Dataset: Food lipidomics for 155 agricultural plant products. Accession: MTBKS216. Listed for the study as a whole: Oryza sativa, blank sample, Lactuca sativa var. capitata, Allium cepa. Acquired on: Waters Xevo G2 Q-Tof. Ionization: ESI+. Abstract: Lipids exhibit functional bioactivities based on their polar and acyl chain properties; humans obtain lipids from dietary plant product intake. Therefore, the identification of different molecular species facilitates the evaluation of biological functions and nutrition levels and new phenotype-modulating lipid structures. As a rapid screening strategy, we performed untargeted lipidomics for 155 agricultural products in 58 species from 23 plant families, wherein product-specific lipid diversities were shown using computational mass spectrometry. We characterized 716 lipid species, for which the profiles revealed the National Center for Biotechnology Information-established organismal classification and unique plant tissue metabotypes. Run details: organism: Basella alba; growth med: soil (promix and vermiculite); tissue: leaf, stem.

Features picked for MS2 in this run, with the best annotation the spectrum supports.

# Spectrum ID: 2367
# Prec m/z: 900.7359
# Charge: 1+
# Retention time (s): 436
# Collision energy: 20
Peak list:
184.0743:100
184.1058:1
185.0812:4 "C9H13O4+"
186.0835:2
251.8709:2
296.2906:1
351.2766:1
485.0200:1
494.9186:1
577.1992:1
606.2144:4
618.3885:1
715.6852:4
718.6951:2
900.7318:50 "C52H103NO8P+ precursor"
//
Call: [M+H]+ of PC 44:1, C52H102NO8P (rule-based lipid annotation).

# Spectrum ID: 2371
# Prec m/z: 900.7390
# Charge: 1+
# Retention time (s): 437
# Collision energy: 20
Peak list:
133.0989:2
184.0752:100 "C12H10NO+"
185.0788:3
186.0816:2
303.1187:1
472.3854:4
577.2050:2
592.2449:1
716.6555:1
871.5412:1
873.5961:1
900.7278:37
//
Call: phosphatidylcholine; PC 44:1; C52H102NO8P; [M+H]+. Only the total of carbons and double bonds is known.

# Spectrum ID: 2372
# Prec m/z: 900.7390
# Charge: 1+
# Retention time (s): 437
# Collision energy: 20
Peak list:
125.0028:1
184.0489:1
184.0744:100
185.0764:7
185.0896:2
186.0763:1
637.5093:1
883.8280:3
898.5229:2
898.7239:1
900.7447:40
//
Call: [M+H]+ of PC 44:1, C52H102NO8P (rule-based lipid annotation).
